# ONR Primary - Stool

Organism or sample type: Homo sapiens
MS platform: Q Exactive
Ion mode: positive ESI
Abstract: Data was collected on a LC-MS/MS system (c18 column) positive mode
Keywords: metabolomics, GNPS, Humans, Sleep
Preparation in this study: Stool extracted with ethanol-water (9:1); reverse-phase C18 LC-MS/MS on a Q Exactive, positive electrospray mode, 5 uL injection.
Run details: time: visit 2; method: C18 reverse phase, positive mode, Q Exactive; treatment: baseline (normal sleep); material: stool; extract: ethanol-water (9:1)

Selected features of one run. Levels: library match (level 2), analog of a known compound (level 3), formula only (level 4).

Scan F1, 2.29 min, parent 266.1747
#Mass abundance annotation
266.1747 10000 C15H24NO3+ (precursor)
204.1383 1448 C13H18NO+ loss of C2H6O2
176.1436 412 C12H18N+ loss of C3H6O3
248.1286 208
222.1487 192 C13H20NO2+ loss of C2H4O
120.0806 167 C8H10N+
106.0651 82 C7H8N+
84.0805 80 C5H10N+
123.0802 78 C8H11O+
205.1410 75
107.0856 72 C8H11+
94.0649 65 C6H8N+
93.0699 64 C7H9+
70.0655 55
-> The ion is C15H24NO3+.

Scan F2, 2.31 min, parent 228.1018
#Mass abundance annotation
182.0963 10000 C13H12N+ loss of CH2O2
168.0808 3694 C12H10N+ loss of C2H4O2
228.1025 2791 C14H14NO2+ (precursor)
183.0902 2410
167.0727 1660 C12H9N+•
210.0916 1087 C14H12NO+ loss of H2O
164.0706 539 C9H10NO2+ loss of C5H4
184.1118 502 C13H14N+ loss of CO2
130.0652 477 C9H8N+ loss of C5H6O2
169.0881 436
186.0905 423 C12H12NO+ loss of C2H2O
136.0758 336
167.1057 336
-> The ion is C14H14NO2+.

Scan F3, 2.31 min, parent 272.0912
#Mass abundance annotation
180.0808 10000 C13H10N+ loss of C2H4O4
210.0910 6016 C14H12NO+ loss of CH2O3
182.0966 3743 C13H12N+ loss of C2H2O4
226.0861 3572 C14H12NO2+ loss of CH2O2
208.0758 2588 C14H10NO+ loss of CH2O2 + H2O
86.0965 2113
168.0810 1871 C12H10N+
184.0758 1057 C12H10NO+ loss of C3H4O3
272.0893 1050 C15H14NO4+ (precursor)
70.0655 1012 C4H8N+
198.0913 963 C13H12NO+ loss of C2H2O3
212.0712 748 C13H10NO2+ loss of C2H4O2
172.0604 672 C7H10NO4+
84.0808 634
-> The ion is C15H14NO4+.

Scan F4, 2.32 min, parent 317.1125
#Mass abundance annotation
299.1025 10000 C16H15N2O4+ loss of H2O
317.1134 8003 C16H17N2O5+ (precursor)
237.1024 4216 C15H13N2O+ loss of CH4O4
121.0649 3464 C8H9O+
70.0654 2131 C4H8N+
195.0917 1680 C13H11N2+
158.1175 1384
72.0809 772 C4H10N+
84.0806 630 C5H10N+
213.1019 585 C13H13N2O+
85.0285 514 C4H5O2+
85.0649 500 C5H9O+
114.0913 492 C6H12NO+
102.0912 475
-> Tentative composition C16H17N2O5+.

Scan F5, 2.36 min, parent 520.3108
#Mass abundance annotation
310.1755 10000 C15H24N3O4+
213.1233 8057 C10H17N2O3+
70.0654 6548 C4H8N+
183.1489 1747 C10H19N2O+
195.1131 1694 C10H15N2O2+
116.0705 1672 C5H10NO2+
126.0545 1381 C6H8NO2+
211.1447 786 C11H19N2O2+
86.0965 605 C5H12N+
98.0599 524 C5H8NO+
362.8401 504
311.1794 500
138.0911 446 C8H12NO+
350.3001 402
-> Ion C26H42N5O6+, likely [M+H]+ of C26H41N5O6; structure open. Class: Polypeptides.
Possible structures for C26H41N5O6 [M+H]+ (probability): CCC(C)C(N)C(=O)N1CCCC1C(=O)N1CCCC1C(=O)N1CCCC1C(=O)N1CCCC1C(=O)O (in silico) (0.12) | CC(C)CC(N)C(=O)N1CCCC1C(=O)N1CCCC1C(=O)N1CCCC1C(=O)N1CCCC1C(=O)O (in silico) (0.08) | something else (0.80)

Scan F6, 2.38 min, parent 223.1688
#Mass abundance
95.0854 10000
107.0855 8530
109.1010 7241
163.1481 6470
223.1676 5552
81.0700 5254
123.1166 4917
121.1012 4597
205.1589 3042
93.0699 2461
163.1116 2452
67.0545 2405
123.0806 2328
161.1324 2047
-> No confident match or formula.

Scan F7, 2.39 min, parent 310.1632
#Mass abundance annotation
251.0912 10000 C13H15O5+ loss of C3H9N
70.0655 754 C4H8N+
225.0755 742 C11H13O5+ loss of C5H11N
207.0656 698 C11H11O4+
275.0902 625
175.0391 614
252.0939 609
84.0810 307
-> [M]+ of C16H24NO5: Sinapine, COc1cc(C=CC(=O)OCC[N+](C)(C)C)cc(OC)c1O. Class: Cinnamic acids and derivatives.
Possible structures for C16H24NO5 [M]+ (probability): Sinapine, COc1cc(C=CC(=O)OCC[N+](C)(C)C)cc(OC)c1O (0.90) | something else (0.10)

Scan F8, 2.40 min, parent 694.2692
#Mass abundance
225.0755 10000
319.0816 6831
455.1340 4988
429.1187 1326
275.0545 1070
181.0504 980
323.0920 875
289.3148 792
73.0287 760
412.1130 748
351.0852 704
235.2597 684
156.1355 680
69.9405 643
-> Not annotated.

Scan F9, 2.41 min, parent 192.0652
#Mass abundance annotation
146.0600 10000 C9H8NO+ loss of CH2O2
114.0549 2404
103.0213 1459
131.0855 1376
120.0477 1338
149.0740 939
133.1015 897
105.0698 729 C8H9+ loss of C2HNO3
145.1011 689
174.0562 587
72.0446 565 C3H6NO+
91.0543 551 C7H7+
102.0372 503
133.0648 459 C9H9O+ loss of CHNO2
-> Ion C10H10NO3+, likely [M+H]+ of C10H9NO3; structure open.

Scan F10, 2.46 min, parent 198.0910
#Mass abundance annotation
198.0913 10000 C13H12NO+ (precursor)
156.0805 1230 C11H10N+ loss of C2H2O
170.0962 1124 C12H12N+ loss of CO
144.0808 770 C10H10N+ loss of C3H2O
168.0808 673 C12H10N+ loss of CH2O
129.0697 270 C10H9+ loss of C3H3NO
74.0967 221
180.1016 179
111.0808 170
130.0651 158 C9H8N+ loss of C4H4O
137.0583 158
151.1117 157
181.0867 157
183.0683 149 C12H9NO+•
-> The ion is C13H12NO+.

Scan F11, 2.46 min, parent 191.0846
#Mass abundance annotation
114.0549 10000 C5H8NO2+ loss of C2H7NS
120.0476 6167 C4H10NOS+ loss of C3H5NO
103.0211 5947 C4H7OS+ loss of C3H8N2O
149.0742 4690 C5H13N2OS+ loss of C2H2O
191.0847 3423 C7H15N2O2S+ (precursor)
72.0446 2306 C3H6NO+
102.0371 1837 C4H8NS+ loss of C3H7NO2
132.0476 1678 C5H10NOS+ loss of C2H5NO
78.0373 1401 C2H8NS+
114.0375 1368 C5H8NS+ loss of C2H7NO2
131.0636 1324 C5H11N2S+ loss of C2H4O2
174.0581 1277 C7H12NO2S+ loss of NH3
61.0109 316
-> Ion C7H15N2O2S+, likely [M+H]+ of C7H14N2O2S; structure open. Class: Carboxylic acids and derivatives.
Possible structures for C7H14N2O2S [M+H]+ (probability): S-[2-(3-aminopropanoylamino)ethyl] ethanethioate, CC(=O)SCCNC(=O)CCN (0.38) | CC(=O)NCCC(=O)SCCN (in silico) (0.04) | something else (0.58)

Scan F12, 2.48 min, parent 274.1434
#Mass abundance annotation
274.1432 10000 C16H20NO3+ (precursor)
202.0861 9766 C12H12NO2+ loss of C4H8O
256.1330 6069 C16H18NO2+ loss of H2O
172.0757 1205 C11H10NO+
224.1070 870 C15H14NO+ loss of CH6O2
203.0892 527
257.1364 508
144.0804 365
226.0863 298
-> Ion C16H20NO3+, likely [M+H]+ of C16H19NO3; structure open.
Possible structures (probability): Edulinine, COc1c(CC(O)C(C)(C)O)c(=O)n(C)c2ccccc12 as [M+H-H2O]+ (0.08) | Orijanone, COc1c(CC(=O)C(C)C)c(=O)n(C)c2ccccc12 as [M+H]+ (0.07) | COc1c2c(nc3c(C)cccc13)OC(C(C)(C)O)C2 as [M+H]+ (in silico) (0.04) | COc1c(CC2OC2(C)C)c(=O)n(C)c2ccccc12 as [M+H]+ (0.04) | something else (0.77)

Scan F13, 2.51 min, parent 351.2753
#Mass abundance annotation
112.1120 10000 C7H14N+
351.2751 8579 C19H35N4O2+ (precursor)
129.1385 5835 C7H17N2+
206.1175 4224 C12H16NO2+
84.0808 2188 C5H10N+
277.1905 2054 C16H25N2O2+ loss of C3H10N2
170.0809 927
182.0812 630
58.0655 616 C3H8N+
72.0809 615 C4H10N+
107.0490 338
-> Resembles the [M+H-H2O]+ spectrum of FA 8:2;O amide of spermine (m/z 323.2805); the precursor differs by +CO. 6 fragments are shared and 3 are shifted. Ion formula C19H35N4O2+. The scaffold is a hypothesis.

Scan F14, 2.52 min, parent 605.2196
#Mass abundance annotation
605.2196 10000 C28H38NaO13+ (precursor)
443.1675 2742 C22H28NaO8+
589.3550 569
185.0414 556 C6H10NaO5+
430.3045 507
79.8791 448
70.9048 409
55.0794 349
-> The ion is C28H38NaO13+.
Possible structures for C28H38O13 [M+Na]+ (probability): Tortoside B (Manglieside E), COc1cc(C2OCC(Cc3cc(OC)c(OC4OC(CO)C(O)C(O)C4O)c(OC)c3)C2CO)cc(OC)c1O (0.43) | COc1cc(C2c3cc(OC)c(OC)c(O)c3CC(CO)C2CO)cc(OC)c1OC1OC(CO)C(O)C(O)C1O (0.08) | COC(=O)C12C(C)=CCCC1C1(C)CC(C3=CC(OC)OC3=O)OC(=O)C1CC2OC1OC(CO)C(O)C(O)C1O (0.05) | COc1cc(C2OCC(Cc3ccc(OC)c(OC4OC(CO)C(O)C(O)C4O)c3OC)C2CO)cc(OC)c1O (0.04) | something else (0.40)

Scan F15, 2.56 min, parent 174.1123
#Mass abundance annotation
126.0912 10000 C7H12NO+ loss of CH4O2
98.0600 7974 C5H8NO+ loss of C3H8O2
174.1126 4053 C8H16NO3+ (precursor)
127.0993 3381
128.0705 3279 C6H10NO2+ loss of C2H6O
156.1018 2412 C8H14NO2+ loss of H2O
142.0864 2212 C7H12NO2+ loss of CH4O
99.0680 2202
72.0447 1010 C3H6NO+
131.0853 982
145.1009 758
147.0806 753
119.0855 701
112.0757 637 C6H10NO+ loss of C2H6O2
-> Tentative composition C8H16NO3+.

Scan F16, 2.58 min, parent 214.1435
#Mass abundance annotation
196.1330 10000 C11H18NO2+ loss of H2O
214.1436 9263 C11H20NO3+ (precursor)
124.1120 1067 C8H14N+ loss of C3H6O3
70.0654 563 C4H8N+
197.1363 522
170.1174 509 C9H16NO2+ loss of C2H4O
62.0604 383
112.0755 334
168.1378 328
79.0543 321
107.0854 307
-> The ion is C11H20NO3+.

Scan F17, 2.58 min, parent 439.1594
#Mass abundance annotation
133.0647 10000 C9H9O+
271.0958 3042 C16H15O4+
205.0497 2271 C11H9O4+
151.0387 1575 C8H7O3+
181.0494 1195 C9H9O4+
325.1069 1171 C19H17O5+
289.1072 956 C16H17O5+
163.0387 913 C9H7O3+
439.1568 734 C21H27O10+ (precursor)
134.0679 417
139.0390 360
247.0589 353
235.0601 310
-> Ion C21H27O10+, likely [M+H]+ of C21H26O10; structure open.
Possible structures for C21H26O10 [M+H]+ (probability): OCC1OC(c2c(O)cc(O)c(CC(O)Cc3cccc(O)c3)c2O)C(O)C(O)C1O (in silico) (0.15) | something else (0.85)

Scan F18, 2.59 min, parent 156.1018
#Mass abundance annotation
156.1019 10000 C8H14NO2+ (precursor)
69.0702 3545 C5H9+ loss of C3H5NO2
95.0854 2485 C7H11+ loss of CH3NO2
97.0647 2242 C6H9O+ loss of C2H5NO
138.0913 1951 C8H12NO+ loss of H2O
126.0912 1899 C7H12NO+ loss of CH2O
110.0600 1420 C6H8NO+ loss of C2H6O
110.0711 1315
110.0964 1222 C7H12N+ loss of CH2O2
111.0803 1027 C7H11O+ loss of CH3NO
139.0753 913 C8H11O2+ loss of NH3
93.0698 870 C7H9+ loss of CH5NO2
98.0964 843 C6H12N+ loss of C2H2O2
140.0469 514
-> The ion is C8H14NO2+.

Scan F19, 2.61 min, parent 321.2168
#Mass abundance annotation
321.2168 10000 C18H29N2O3+ (precursor)
130.0862 4019 C6H12NO2+
84.0808 3547 C5H10N+
94.0651 2133 C6H8N+
86.0965 684 C5H12N+
71.0858 674 C5H11+
99.0802 567 C6H11O+
223.1436 497 C12H19N2O2+ loss of C6H10O
228.1597 443 C12H22NO3+ loss of C6H7N
85.0647 335 C5H9O+
178.0857 330 C10H12NO2+
116.1069 309 C6H14NO+
210.1489 131
102.0911 127
-> The ion is C18H29N2O3+. Class: Carboxylic acids and derivatives.

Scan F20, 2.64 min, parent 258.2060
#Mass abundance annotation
258.2060 10000 C14H28NO3+ (precursor)
240.1956 5024 C14H26NO2+ loss of H2O
222.1851 1083 C14H24NO+ loss of 2 H2O
70.0654 368 C4H8N+
241.1988 317
95.0855 226 C7H11+
81.0699 175
-> Ion C14H28NO3+, likely [M+H]+ of C14H27NO3; structure open.
Possible structures for C14H27NO3 [M+H]+ (probability): CC1NC(CCCCCCCC(=O)O)CCC1O (0.21) | something else (0.79)

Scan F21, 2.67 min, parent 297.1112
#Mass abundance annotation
297.1119 10000 C18H17O4+ (precursor)
123.0440 7671 C7H7O2+
279.1010 6646 C18H15O3+ loss of H2O
187.0751 3914 C12H11O2+
149.0597 3435 C9H9O2+
161.0596 2048 C10H9O2+
145.0644 1685 C10H9O+
251.1073 1080 C17H15O2+ loss of CH2O2
237.0914 897 C16H13O2+ loss of C2H4O2
255.1013 892 C16H15O3+ loss of C2H2O
227.1064 585 C15H15O2+ loss of C3H2O2
209.0962 563 C15H13O+ loss of C3H4O3
280.1046 560
261.0905 518 C18H13O2+ loss of 2 H2O
-> The ion is C18H17O4+.

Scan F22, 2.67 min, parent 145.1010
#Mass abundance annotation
145.1011 10000 C11H13+ (precursor)
117.0698 2561 C9H9+ loss of C2H4
105.0699 1349 C8H9+ loss of C3H4
130.0777 964 C10H10+•
91.0542 916 C7H7+ loss of C4H6
122.0192 555
67.0545 430 C5H7+ loss of C6H6
143.0854 387
72.0810 346
79.0544 277 C6H7+ loss of C5H6
115.0540 199 C9H7+ loss of C2H6
103.0540 135 C8H7+ loss of C3H6
118.0730 122
116.0618 102
-> The ion is C11H13+.

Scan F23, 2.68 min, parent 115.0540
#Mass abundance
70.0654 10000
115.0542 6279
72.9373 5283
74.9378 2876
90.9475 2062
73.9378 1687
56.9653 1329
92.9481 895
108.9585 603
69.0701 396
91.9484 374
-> Unassigned.

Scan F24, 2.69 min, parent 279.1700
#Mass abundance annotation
120.0807 10000 C8H10N+
86.0965 2607 C5H12N+
204.0437 1118
124.0869 638
156.0113 408
279.1702 390 C15H23N2O3+ (precursor)
121.0842 376
108.0443 359
-> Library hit: H-Phe-Leu-OH; C15H22N2O3; [M+H]+; C(=O)(NC(CC(C)C)C(=O)O)C(N)Cc1ccccc1. The isomer Phenylalanylisoleucine (CCC(C)C(NC(=O)C(N)Cc1ccccc1)C(=O)O) fits about as well. Belongs to Organic acids and derivatives > Carboxylic acids and derivatives.

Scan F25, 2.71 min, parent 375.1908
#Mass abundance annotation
84.0809 10000 C5H10N+
375.1909 6621 C20H27N2O5+ (precursor)
312.1584 4443 C19H22NO3+ loss of CH5NO2
297.1588 3325 C18H21N2O2+ loss of C2H6O3
339.1703 3174 C20H23N2O3+ loss of 2 H2O
252.1378 3020 C17H18NO+
210.0912 2273 C14H12NO+
224.1433 2239 C16H18N+
86.0965 2173 C5H12N+
315.1699 1970 C18H23N2O3+ loss of C2H4O2
285.1595 1808 C17H21N2O2+ loss of C3H6O3
130.0862 1787 C6H12NO2+
168.0806 1731 C12H10N+
357.1816 1642 C20H25N2O4+ loss of H2O
-> Ion C20H27N2O5+, likely [M+H]+ of C20H26N2O5; structure open.

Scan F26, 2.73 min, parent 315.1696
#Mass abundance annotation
315.1698 10000 C18H23N2O3+ (precursor)
84.0809 9360 C5H10N+
252.1380 5605 C17H18NO+ loss of CH5NO2
186.0914 4241 C12H12NO+
224.1434 3618 C16H18N+ loss of C2H5NO3
270.1485 2428 C17H20NO2+ loss of CH3NO
168.0808 1973 C12H10N+
130.0861 1859 C6H12NO2+
158.0964 1223 C11H12N+
234.1279 1216 C17H16N+ loss of CH7NO3
86.0966 1115 C5H12N+
251.1541 1096 C17H19N2+ loss of CH2O2 + H2O
265.0853 973
297.1120 755
-> The ion is C18H23N2O3+.

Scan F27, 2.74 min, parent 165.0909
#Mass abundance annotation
119.0855 10000 C9H11+ loss of CH2O2
91.0542 3254 C7H7+ loss of C3H6O2
137.0960 2688 C9H13O+ loss of CO
165.0908 1785 C10H13O2+ (precursor)
136.0756 1377
147.0804 1028 C10H11O+ loss of H2O
120.0806 991
93.0699 867 C7H9+ loss of C3H4O2
120.0888 584
95.0855 567 C7H11+ loss of C3H2O2
105.0699 562 C8H9+ loss of C2H4O2
67.0546 547 C5H7+ loss of C5H6O2
107.0854 512 C8H11+ loss of C2H2O2
123.0805 509 C8H11O+ loss of C2H2O
-> The ion is C10H13O2+.

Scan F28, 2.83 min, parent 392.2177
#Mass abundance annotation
72.0810 10000 C4H10N+
211.1439 4453 C11H19N2O2+
265.1543 4360 C14H21N2O3+
248.1277 4026 C14H18NO3+
183.1491 3354 C10H19N2O+
166.1225 2461 C10H16NO+
182.0811 2334 C9H12NO3+
84.0808 2324 C5H10N+
127.0865 2272 C6H11N2O+
112.0755 2041 C6H10NO+
392.2167 1874 C20H30N3O5+ (precursor)
202.1224 1719 C13H16NO+
136.0757 1699 C8H10NO+
165.0546 1498 C9H9O3+
-> Ion C20H30N3O5+, likely [M+H]+ of C20H29N3O5; structure open.

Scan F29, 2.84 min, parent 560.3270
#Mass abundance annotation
89.0597 10000 C4H9O2+
133.0858 4604 C6H13O3+
87.0441 4382 C4H7O2+
99.0440 3188 C5H7O2+
155.0703 1875 C8H11O3+
111.0440 1736 C6H7O2+
69.0339 1615 C4H5O+
543.3021 884 C24H47O13+ loss of NH3
125.0595 859 C7H9O2+
177.1121 804 C8H17O4+
83.0493 623 C5H7O+
131.0700 623 C6H11O3+
95.0493 483 C6H7O+
73.0286 355
-> Ion C24H50NO13+, likely [M+NH4]+ of C24H46O13; structure open.

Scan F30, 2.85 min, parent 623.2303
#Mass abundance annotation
234.0862 10000 C11H15NaO4+•
205.0467 6763 C9H10NaO4+
623.2315 6406 C28H40NaO14+ (precursor)
461.1781 4280 C22H30NaO9+
395.1310 4023 C17H24NaO9+
381.1162 3638 C16H22NaO9+
249.0726 2233 C11H14NaO5+
219.0622 1122 C10H12NaO4+
250.2387 660
144.8607 645
251.0901 631
132.0446 608
63.9077 600
63.0113 526
-> Ion C28H40NaO14+, likely [M+Na]+ of C28H40O14; structure open. Class: Lignan glycosides.
Possible structures for C28H40O14 [M+Na]+ (probability): COc1cc(CCCO)cc(OC)c1OC(CO)C(O)c1cc(OC)c(OC2OC(CO)C(O)C(O)C2O)c(OC)c1 (in silico) (0.16) | something else (0.84)

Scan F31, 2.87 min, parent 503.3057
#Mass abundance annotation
89.0597 10000 C4H9O2+
133.0858 5664 C6H13O3+
87.0441 1116 C4H7O2+
177.1124 864 C8H17O4+
86.0962 466
-> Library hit: undecaethylene glycol; C22H46O12; [M+H]+; OCCOCCOCCOCCOCCOCCOCCOCCOCCOCCOCCO. A positional isomer or stereoisomer could give the same spectrum.

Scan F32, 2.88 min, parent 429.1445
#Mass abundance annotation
331.1682 10000 C15H27N2O4S+ loss of H3PO4
261.1263 2495 C11H21N2O3S+
159.0584 2151 C6H11N2OS+
70.0653 1862 C4H8N+
86.0966 1617 C5H12N+
184.0967 1428 C9H14NO3+
71.0494 1088 C4H7O+
142.0864 1064 C7H12NO2+
99.0552 1028 C4H7N2O+
72.0810 955 C4H10N+
340.2255 721
243.1154 509 C11H19N2O2S+
175.0536 439
332.1726 438
-> Ion C15H30N2O8PS+, likely [M+H]+ of C15H29N2O8PS; structure open. Class: Carboxylic acids and derivatives.
Possible structures for C15H29N2O8PS [M+H]+ (probability): butanoyl-4'-phosphopantetheine, CCCC(=O)SCCNC(=O)CCNC(=O)C(O)C(C)(C)COP(=O)(O)O (0.48) | something else (0.52)

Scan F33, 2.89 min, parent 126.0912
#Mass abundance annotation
55.0547 10000 C4H7+ loss of C3H5NO
83.0856 4192 C6H11+ loss of HNCO
84.9597 1069
126.0912 873 C7H12NO+ (precursor)
81.0700 320
56.0581 308
-> The ion is C7H12NO+. Class: Organonitrogen compounds.
